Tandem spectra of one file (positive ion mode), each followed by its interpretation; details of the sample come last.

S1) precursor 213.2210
55.055   640 <C4H7+> | 57.071   325 <C4H9+> | 67.055   153 <C5H7+> | 69.071   999 <C5H9+> | 71.086   147 <C5H11+> | 81.071   146 <C6H9+> | 83.050   81 | 83.086   614 <C6H11+> | 88.076   573 | 93.071   112 | 95.086   138 <C7H11+> | 97.102   526 <C7H13+> | 111.117   195 <C8H15+> | 129.070   102
ID: Ion C14H29O+, likely [M+H]+ of C14H28O; structure open. Estimated probability 0.95. Elutes at 0.1 min.

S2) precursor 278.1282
61.084   25 | 91.055   27 | 107.050   31 | 132.045   61 <C8H6NO+> | 133.052   34 | 146.060   52 <C9H8NO+> | 163.147   25 | 169.892   27 | 173.071   148 <C10H9N2O+> | 200.082   366 <C11H10N3O+ (C6H6 lost)> | 261.102   32 | 278.129   999 <precursor>
ID: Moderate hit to Coelenteramine, Nc1ncc(-c2ccc(O)cc2)nc1Cc1ccccc1; C17H15N3O as [M+H]+. The formula is firmer than the structure. Elutes at 0.1 min.

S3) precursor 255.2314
55.055   665 <C4H7+> | 57.071   641 <C4H9+> | 67.055   288 <C5H7+> | 69.071   999 <C5H9+> | 71.086   472 <C5H11+> | 81.071   459 <C6H9+> | 83.086   702 <C6H11+> | 85.102   242 <C6H13+> | 93.070   284 <C7H9+> | 95.086   359 <C7H11+> | 97.102   545 <C7H13+> | 135.117   283 <C10H15+> | 219.211   300 | 237.221   286 <C16H29O+ (H2O lost)>
ID: The ion is C16H31O2+. Estimated probability 1.00. Elutes at 0.1 min.

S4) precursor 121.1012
53.039   74 <C4H5+ (C5H8 lost)> | 55.055   147 <C4H7+ (C5H6 lost)> | 62.076   23 | 65.039   52 <C5H5+ (C4H8 lost)> | 66.889   25 | 67.055   107 <C5H7+ (C4H6 lost)> | 79.055   562 <C6H7+ (C3H6 lost)> | 91.055   301 <C7H7+ (C2H6 lost)> | 93.070   999 <C7H9+ (C2H4 lost)> | 95.050   120 | 103.055   221 | 105.045   27 | 105.070   102 <C8H9+ (CH4 lost)> | 121.102   369 <precursor>
ID: The ion is C9H13+. Estimated probability 1.00. Elutes at 0.1 min.

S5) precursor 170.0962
55.055   15 <C4H7+> | 65.039   15 <C5H5+> | 67.055   18 <C5H7+> | 68.058   15 | 69.071   21 | 71.050   13 | 81.070   24 <C6H9+ (C6H3N lost)> | 82.074   13 | 92.050   246 <C6H6N+ (C6H6 lost)> | 93.058   227 <C6H7N+•> | 96.090   18 | 106.074   11 | 153.069   12 | 170.097   999 <precursor>
ID: The ion is C12H12N+. Class: Benzene and substituted derivatives. Estimated probability 1.00. Elutes at 0.1 min.

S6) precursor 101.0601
53.039   36 | 55.019   45 <C3H3O+ (C2H6O lost)> | 55.055   999 <C4H7+ (CH2O2 lost)> | 57.034   17 | 59.050   281 <C3H7O+ (C2H2O lost)> | 60.082   53 | 69.034   23 | 73.029   58 <C3H5O2+ (C2H4 lost)> | 73.040   15 | 73.066   15 | 83.050   291 <C5H7O+ (H2O lost)> | 83.086   71 | 84.045   15 | 101.060   202 <precursor>
ID: Ion C5H9O2+, likely [M+H]+ of C5H8O2; structure open. Estimated probability 0.98. Elutes at 0.2 min.
Structure candidates for C5H8O2 [M+H]+, most likely first: 5-valerolactone, O=C1CCCCO1: 0.48 | pent-2-enoic acid, CCC=CC(=O)O: 0.09 | 4-ethyloxetan-2-one, CCC1CC(=O)O1: 0.05 | other: 0.38

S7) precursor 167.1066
55.019   300 <C3H3O+> | 55.055   500 <C4H7+> | 67.055   400 <C5H7+> | 69.071   501 <C5H9+ (C5H6O2 lost)> | 79.055   848 <C6H7+ (C4H8O2 lost)> | 81.071   459 <C6H9+ (C4H6O2 lost)> | 83.050   999 <C5H7O+ (C5H8O lost)> | 93.070   895 <C7H9+ (C3H6O2 lost)> | 97.065   397 <C6H9O+ (C4H6O lost)> | 107.086   459 <C8H11+ (C2H4O2 lost)> | 121.102   386 <C9H13+ (CH2O2 lost)> | 149.024   398 | 149.133   369 | 167.107   854 <precursor>
ID: Ion C10H15O2+, likely [M+H]+ of C10H14O2; structure open. Estimated probability 0.91. Elutes at 0.2 min.
Structure candidates for C10H14O2 [M+H]+, most likely first: Nepetalactone, CC1=COC(=O)C2C(C)CCC12: 0.07 | 3-propan-2-ylidene-5-prop-1-en-2-yloxolan-2-one, C=C(C)C1CC(=C(C)C)C(=O)O1: 0.07 | Mintlactone, CC1=C2CCC(C)CC2OC1=O: 0.04 | 2,4-dimethyl-3-(2-methylprop-1-enyl)-2H-furan-5-one, CC(C)=CC1=C(C)C(=O)OC1C: 0.04 | other: 0.78

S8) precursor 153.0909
55.055   206 <C4H7+ (C5H6O2 lost)> | 57.034   52 <C3H5O+ (C6H8O lost)> | 67.055   184 <C5H7+ (C4H6O2 lost)> | 69.071   195 <C5H9+ (C4H4O2 lost)> | 79.055   306 <C6H7+ (C3H6O2 lost)> | 81.071   90 <C6H9+ (C3H4O2 lost)> | 83.050   999 <C5H7O+ (C4H6O lost)> | 91.055   57 <C7H7+ (C2H6O2 lost)> | 93.070   271 <C7H9+ (C2H4O2 lost)> | 97.065   207 <C6H9O+ (C3H4O lost)> | 107.086   138 <C8H11+ (CH2O2 lost)> | 109.102   55 <C8H13+ (CO2 lost)> | 135.117   79 | 153.091   76 <precursor>
ID: The ion is C9H13O2+. Estimated probability 1.00. Elutes at 0.2 min.

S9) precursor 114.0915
67.055   18 <C5H7+ (CH5NO lost)> | 68.050   34 <C4H6N+ (C2H6O lost)> | 68.058   14 | 69.071   104 <C5H9+ (CH3NO lost)> | 70.066   15 <C4H8N+ (C2H4O lost)> | 72.045   14 <C3H6NO+ (C3H6 lost)> | 72.082   14 <C4H10N+ (C2H2O lost)> | 79.055   120 <C6H7+ (H2O + NH3 lost)> | 86.061   46 <C4H8NO+ (C2H4 lost)> | 86.072   37 | 91.058   29 | 96.081   85 <C6H10N+ (H2O lost)> | 97.065   30 <C6H9O+ (NH3 lost)> | 114.092   999 <precursor>
ID: The ion is C6H12NO+. Estimated probability 1.00. Elutes at 0.2 min.

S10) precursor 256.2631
55.055   70 <C4H7+> | 57.071   101 <C4H9+> | 69.071   100 <C5H9+> | 70.074   39 | 71.086   42 <C5H11+> | 74.061   40 <C3H8NO+> | 81.071   33 <C6H9+> | 83.086   77 <C6H11+> | 88.076   126 <C4H10NO+> | 95.086   33 <C7H11+> | 97.102   28 <C7H13+> | 102.092   104 <C5H12NO+> | 220.215   32 | 256.264   999 <precursor>
ID: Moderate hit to Palmitamide, CCCCCCCCCCCCCCCC(N)=O; C16H33NO as [M+H]+. The formula is firmer than the structure. Branching and double-bond position are not determined by this spectrum. Elutes at 0.2 min.

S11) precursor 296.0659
60.082   30 | 71.074   19 | 86.097   216 <C5H12N+> | 104.108   999 <C5H14NO+ choline> | 168.964   49 | 169.986   104 | 228.037   37 | 236.993   347 <C5H11KO6P+ (piece *CCOP(=O)([O-])OCC(O)CO)> | 296.066   594 <precursor>
ID: Best structure, with high confidence: Glycero-3-phosphocholine, C[N+](C)(C)CCOP(=O)([O-])OCC(O)CO (C8H20NO6P, [M+K]+). Estimated probability 0.94. Elutes at 0.2 min.
Structure candidates for C8H20NO6P [M+K]+, most likely first: Glycero-3-phosphocholine, C[N+](C)(C)CCOP(=O)([O-])OCC(O)CO: 0.94 | other: 0.06

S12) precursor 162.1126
57.034   17 <C3H5O+> | 58.066   7 | 60.082   287 <C3H10N+> | 85.029   149 <C4H5O2+ (C3H11NO lost)> | 102.092   120 <C5H12NO+ (C2H4O2 lost)> | 103.039   382 <C4H7O3+ (C3H9N lost)> | 162.113   999 <precursor>
ID: The ion is C7H16NO3+. Estimated probability 1.00. Elutes at 0.3 min.

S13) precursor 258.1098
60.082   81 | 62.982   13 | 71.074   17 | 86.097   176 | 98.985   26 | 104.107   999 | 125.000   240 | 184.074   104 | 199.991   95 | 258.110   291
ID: No confident match or formula. Elutes at 0.3 min.

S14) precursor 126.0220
68.050   7 | 80.050   5 | 84.045   8 | 84.960   148 | 97.077   6 | 98.061   12 | 102.971   18 | 108.012   536 <C2H6NO2S+ (H2O lost)> | 108.996   27 <C2H5O3S+ (NH3 lost)> | 109.076   104 | 126.022   999 <precursor>
ID: Best structure, with high confidence: Taurine, NCCS(=O)(=O)O (C2H7NO3S, [M+H]+). Estimated probability 0.97. Elutes at 0.3 min.
Structure candidates for C2H7NO3S [M+H]+, most likely first: Taurine, NCCS(=O)(=O)O: 0.97 | other: 0.03

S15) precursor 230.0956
60.082   309 <C3H10N+ protonated trimethylamine> | 67.042   19 | 68.050   77 <C4H6N+> | 69.058   101 | 85.029   20 | 86.006   27 <C3H4NS+> | 100.022   68 <C4H6NS+> | 127.033   999 <C5H7N2S+> | 143.028   25 <C5H7N2OS+ (C4H9NO lost)> | 169.986   288 | 171.981   34 | 186.106   451 <C8H16N3S+ (CO2 lost)> | 188.925   21 | 230.096   263 <precursor>
ID: Putatively Ergothioneine (C9H15N3O2S, [M+H]+): C[N+](C)(C)C(Cc1c[nH]c(=S)[nH]1)C(=O)[O-]. Elutes at 0.3 min.

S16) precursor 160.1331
55.055   217 <C4H7+> | 56.943   22 | 58.066   8 | 59.050   50 <C3H7O+> | 60.082   342 <C3H10N+> | 72.938   27 | 83.050   75 <C5H7O+ (C3H11NO lost)> | 90.948   12 | 101.060   446 <C5H9O2+ (C3H9N lost)> | 113.964   89 | 115.980   6 | 131.974   36 | 149.985   6 | 160.133   999 <precursor>
ID: The ion is C8H18NO2+. Estimated probability 1.00. Elutes at 0.4 min.

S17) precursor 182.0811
91.055   241 <C7H7+ (C2H5NO3 lost)> | 95.050   96 <C6H7O+ (C3H5NO2 lost)> | 103.055   14 | 109.065   10 | 118.065   11 | 119.049   344 <C8H7O+ (CH5NO2 lost)> | 121.065   10 | 123.044   449 <C7H7O2+ (C2H5NO lost)> | 130.982   10 | 136.076   999 <C8H10NO+ (CH2O2 lost)> | 147.044   165 <C9H7O2+ (H2O + NH3 lost)> | 159.013   40 | 165.055   421 <C9H9O3+ (NH3 lost)> | 182.081   53 <precursor>
ID: The ion is C9H12NO3+. Estimated probability 1.00. Elutes at 0.4 min.

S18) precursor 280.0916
60.082   24 <C3H10N+ protonated trimethylamine> | 69.938   23 | 71.074   24 | 84.045   22 | 86.097   243 <C5H12N+> | 104.107   823 <C5H14NO+ choline> | 144.102   11 | 154.085   15 | 162.113   19 | 163.116   24 | 181.980   28 | 199.991   34 | 221.019   999 <C5H11NaO6P+ (piece *CCOP(=O)([O-])OCC(O)CO)> | 280.092   844 <precursor>
ID: Glycero-3-phosphocholine, C8H20NO6P, [M+Na]+, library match (level 2). SMILES C[N+](C)(C)CCOP(=O)([O-])OCC(O)CO. Elutes at 0.4 min.

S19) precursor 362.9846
97.029   51 <C5H5O2+> | 109.029   38 <C6H5O2+> | 120.966   188 | 136.062   185 | 137.066   140 | 185.042   37 | 192.988   48 <C3H7NaO6P+> | 200.933   127 <H4NaO7P2+> | 228.987   88 <CH11O9P2+> | 246.998   114 | 265.008   359 <C6H11NaO8P+ (H3PO4 lost)> | 283.019   98 | 344.975   748 <C6H12NaO11P2+ (H2O lost)> | 362.985   999 <precursor>
ID: Ion C6H14NaO12P2+, likely [M+Na]+ of C6H14O12P2; structure open. Another ion of the same compound would help confirm this. Estimated probability 0.93. Elutes at 0.4 min.

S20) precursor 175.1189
60.056   451 | 70.066   999 <C4H8N+> | 72.082   56 <C4H10N+> | 92.900   96 | 112.076   20 | 112.087   38 <C5H10N3+ (CH5NO2 lost)> | 116.071   375 <C5H10NO2+ (piece *CCCC(N)C(=O)O)> | 129.019   15 | 130.098   143 <C5H12N3O+ (CH3NO lost)> | 133.927   95 | 151.938   136 | 157.109   25 | 158.093   104 <C6H12N3O2+ (NH3 lost)> | 175.119   512 <precursor>
ID: Level 2: Arginine | C6H14N4O2 | [M+H]+ | N=C(N)NCCCC(N)C(=O)O. Elutes at 0.4 min.

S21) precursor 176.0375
58.996   232 <C2H3S+> | 70.066   111 <C4H8N+> | 84.045   999 <C4H6NO+ (C2H4O2S lost)> | 86.006   282 <C3H4NS+ (C3H6O3 lost)> | 86.990   126 <C3H3OS+ (C3H7NO2 lost)> | 102.038   56 <C4H8NS+ (C2H2O3 lost)> | 105.001   141 <C3H5O2S+ (C3H5NO lost)> | 112.022   278 <C5H6NS+ (CH2O2 + H2O lost)> | 130.032   560 <C5H8NOS+ (CH2O2 lost)> | 130.050   136 <C5H8NO3+ (CH2S lost)> | 130.087   136 | 148.043   153 <C5H10NO2S+ (CO lost)> | 159.077   74 | 176.038   551 <precursor>
ID: The ion is C6H10NO3S+. Class: Carboxylic acids and derivatives. Estimated probability 0.99. Elutes at 0.5 min.

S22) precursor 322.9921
67.019   102 <C4H3O+> | 76.040   42 | 81.034   242 <C5H5O+> | 84.045   238 | 98.985   410 <H4O4P+> | 99.045   64 <C5H7O2+> | 109.029   935 <C6H5O2+> | 127.039   999 <C6H7O3+> | 130.050   114 | 188.996   35 | 207.006   580 | 225.016   108 <C6H10O7P+ (H3PO4 lost)> | 304.981   78 | 322.993   217 <precursor>
ID: The ion is C6H13O11P2+. Estimated probability 1.00. Elutes at 0.5 min.
Structure candidates for C6H14O12P2 [M+H-H2O]+, most likely first: Fosfructose, O=P(O)(O)OCC1OC(O)(COP(=O)(O)O)C(O)C1O: 0.30 | 1,6-di-O-phosphono-fructose, O=C(COP(=O)(O)O)C(O)C(O)C(O)COP(=O)(O)O: 0.07 | other: 0.63

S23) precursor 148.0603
56.050   39 <C3H6N+ (C2H4O4 lost)> | 74.007   221 | 84.045   999 <C4H6NO+ (CH2O2 + H2O lost)> | 85.029   21 <C4H5O2+ (CH5NO2 lost)> | 85.048   12 | 88.040   16 | 102.001   42 | 102.055   266 <C4H8NO2+ (CH2O2 lost)> | 120.012   114 | 130.050   203 <C5H8NO3+ (H2O lost)> | 131.053   10 | 148.060   47 <precursor>
ID: Putatively glutamic acid (C5H9NO4, [M+H]+): NC(CCC(=O)O)C(=O)O. Elutes at 0.6 min.

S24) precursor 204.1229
57.034   12 | 60.045   12 | 60.082   135 <C3H10N+> | 69.917   11 | 85.029   999 <C4H5O2+> | 144.102   32 | 145.050   108 <C6H9O4+ (C3H9N lost)> | 204.123   364 <precursor>
ID: The ion is C9H18NO4+. Class: Carboxylic acids and derivatives. Estimated probability 1.00. Elutes at 0.6 min.

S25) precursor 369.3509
55.055   181 <C4H7+> | 69.071   164 <C5H9+> | 81.070   418 <C6H9+> | 83.086   207 <C6H11+> | 95.086   422 <C7H11+> | 98.985   215 | 105.070   237 <C8H9+> | 109.102   259 <C8H13+> | 119.086   167 <C9H11+> | 135.117   287 <C10H15+> | 147.117   409 <C11H15+> | 149.133   160 <C11H17+> | 161.133   435 <C12H17+> | 369.351   999 <precursor>
ID: The ion is C27H45+. Estimated probability 1.00. Elutes at 0.6 min.

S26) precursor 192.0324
58.996   170 <C2H3S+> | 76.022   117 <C2H6NS+> | 86.007   999 <C3H4NS+> | 94.066   133 <C6H8N+ (H2O4S lost)> | 99.008   101 <C4H3O3+ (C2H7NOS lost)> | 128.017   389 <C5H6NOS+ (CH2O2 + H2O lost)> | 132.012   497 <C4H6NO2S+ (C2H4O2 lost)> | 132.045   134 | 146.027   475 <C5H8NO2S+ (CH2O2 lost)> | 146.060   629 | 150.055   97 | 174.022   612 <C6H8NO3S+ (H2O lost)> | 174.055   149 | 186.930   118
ID: Ion C6H10NO4S+, likely [M+H]+ of C6H9NO4S; structure open. Estimated probability 0.92. Elutes at 0.6 min.
Structure candidates for C6H9NO4S [M+H]+, most likely first: 2-(carboxymethyl)-1,3-thiazolidine-4-carboxylic acid, O=C(O)CC1NC(C(=O)O)CS1: 0.19 | 2-methyl-1,3-thiazolidine-2,4-dicarboxylic acid, CC1(C(=O)O)NC(C(=O)O)CS1: 0.03 | other: 0.78

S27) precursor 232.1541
60.082   78 <C3H10N+> | 69.940   17 | 71.050   12 <C4H7O+> | 85.029   999 <C4H5O2+> | 144.102   18 <C7H14NO2+ (C4H8O2 lost)> | 170.914   21 | 173.081   116 <C8H13O4+ (C3H9N lost)> | 178.949   14 | 188.925   37 | 193.931   17 | 208.888   31 | 208.959   27 | 211.940   14 | 232.155   358 <precursor>
ID: CAR 4:0, C11H22NO4, [M]+ (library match). Elutes at 0.6 min.

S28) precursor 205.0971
85.029   49 | 118.065   294 <C8H8N+ (C3H5NO2 lost)> | 130.066   27 <C9H8N+ (C2H5NO2 lost)> | 132.081   89 <C9H10N+ (C2H3NO2 lost)> | 141.070   40 | 142.066   34 <C10H8N+ (CH5NO2 lost)> | 142.078   109 | 143.073   43 | 144.081   174 <C10H10N+ (CH3NO2 lost)> | 146.060   806 <C9H8NO+ (C2H5NO lost)> | 159.092   90 <C10H11N2+ (CH2O2 lost)> | 170.060   60 <C11H8NO+ (H2O + NH3 lost)> | 177.047   61 | 188.071   999 <C11H10NO2+ (NH3 lost)>
ID: Level 2: Tryptophan | C11H12N2O2 | [M+H]+ | NC(Cc1c[nH]c2ccccc12)C(=O)O Ambiguous: O=C(O)CNCc1c[nH]c2ccccc12 fits too. Elutes at 0.7 min.

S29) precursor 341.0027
53.039   48 <C4H5+> | 81.034   501 <C5H5O+> | 85.029   37 | 98.985   999 <H4O4P+> | 99.045   67 <C5H7O2+> | 109.029   740 <C6H5O2+> | 127.039   387 <C6H7O3+> | 188.071   24 | 207.006   164 | 225.016   206 | 243.026   288 <C6H12O8P+ (H3PO4 lost)> | 304.983   52 <C6H11O10P2+ (2 H2O lost)> | 322.993   299 <C6H13O11P2+ (H2O lost)> | 341.004   45 <precursor>
ID: Ion C6H15O12P2+, likely [M+H]+ of C6H14O12P2; structure open. Estimated probability 1.00. Elutes at 0.7 min.
Structure candidates for C6H14O12P2 [M+H]+, most likely first: 1,6-di-O-phosphono-fructose, O=C(COP(=O)(O)O)C(O)C(O)C(O)COP(=O)(O)O: 0.16 | Fosfructose, O=P(O)(O)OCC1OC(O)(COP(=O)(O)O)C(O)C1O: 0.14 | 1D-Myo-inositol 1,3-bisphosphate, O=P(O)(O)OC1C(O)C(O)C(O)C(OP(=O)(O)O)C1O: 0.09 | Glucose-1,6-diphosphate, O=P(O)(O)OCC1OC(OP(=O)(O)O)C(O)C(O)C1O: 0.07 | O=P(O)(O)OCC1OC(O)C(OP(=O)(O)O)C(O)C1O (in silico): 0.04 | other: 0.50

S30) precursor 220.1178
57.071   65 <C4H9+> | 70.029   63 <C3H4NO+> | 72.045   91 <C3H6NO+> | 85.065   110 <C5H9O+> | 90.056   999 <C3H8NO2+> | 98.024   135 <C4H4NO2+> | 103.076   67 <C5H11O2+ (piece *C(O)C(C)(C)CO)> | 116.035   172 <C4H6NO3+ (piece *C(=O)NCCC(=O)O)> | 124.076   161 <C7H10NO+ (C2H8O4 lost)> | 142.086   66 <C7H12NO2+ (C2H6O3 lost)> | 184.097   212 <C9H14NO3+ (2 H2O lost)> | 196.933   72 | 202.108   338 <C9H16NO4+ (H2O lost)> | 220.118   524 <precursor>
ID: Putatively pantothenic acid (C9H17NO5, [M+H]+): C(CNC(=O)C(O)C(C)(C)CO)C(=O)O. Elutes at 0.7 min.

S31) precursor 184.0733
56.943   80 | 60.082   134 <C3H10N+> | 72.082   139 <C4H10N+> | 72.938   136 | 73.085   89 | 86.097   659 <C5H12N+ (H3PO4 lost)> | 90.948   84 | 98.985   81 <H4O4P+ (C5H11N lost)> | 113.964   311 | 114.966   204 | 125.000   459 <C2H6O4P+ (C3H9N lost)> | 132.977   95 | 142.961   86 | 184.074   999 <precursor>
ID: The ion is C5H15NO4P+. Estimated probability 1.00. Elutes at 0.7 min.
Structure candidates for C5H14NO4P [M]+, most likely first: Phosphocholine, C[N+](C)(C)CCOP(=O)([O-])O: 0.26 | other: 0.74

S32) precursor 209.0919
74.024   207 <C2H4NO2+> | 93.071   109 | 94.066   999 <C6H8N+> | 118.065   288 <C8H8N+ (C2H5NO3 lost)> | 120.045   379 <C7H6NO+ (C3H7NO2 lost)> | 132.045   100 <C8H6NO+ (C2H7NO2 lost)> | 136.076   399 <C8H10NO+ (C2H3NO2 lost)> | 146.060   692 <C9H8NO+ (CH5NO2 lost)> | 150.055   201 <C8H8NO2+ (C2H5NO lost)> | 157.993   109 | 174.055   365 <C10H8NO2+ (H2O + NH3 lost)> | 185.988   130 | 192.066   571 <C10H10NO3+ (NH3 lost)> | 209.095   117 <precursor>
ID: Formula C10H12N2O3, ion [M+H]+. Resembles Kynurenine (Nc1ccccc1C(=O)CC(N)C(=O)O) but not peak for peak; possibly an isomer. Elutes at 0.7 min.

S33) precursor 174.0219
58.996   67 <C2H3S+> | 86.007   999 <C3H4NS+ (C3H4O3 lost)> | 90.904   49 | 91.904   30 | 100.022   53 <C4H6NS+ (C2H2O3 lost)> | 105.001   17 | 128.017   662 <C5H6NOS+ (CH2O2 lost)> | 132.012   321 <C4H6NO2S+ (C2H2O lost)> | 132.931   24 | 146.028   43 <C5H8NO2S+ (CO lost)> | 146.060   19 | 149.941   37 | 150.942   56 | 174.022   389 <precursor>
ID: Ion C6H8NO3S+, likely [M+H]+ of C6H7NO3S; structure open. Estimated probability 0.77. Elutes at 0.8 min.
Structure candidates for C6H7NO3S [M+H]+, most likely first: CC(=O)C1=NC(C(=O)O)CS1 (in silico): 0.21 | 7-oxo-4-thia-1-azabicyclo[3.2.0]heptane-2-carboxylic acid, O=C(O)C1CSC2CC(=O)N21: 0.07 | other: 0.72

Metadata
Species: Mus musculus
MS platform: Q Exactive Plus
Sample metadata: method: C8 reverse phase, positive polarity, ddMS2, Q Exactive Plus; material: lung tissue; extract: methanol-water then dichloromethane-methanol; health: healthy; treatment: uninfected control
Dataset: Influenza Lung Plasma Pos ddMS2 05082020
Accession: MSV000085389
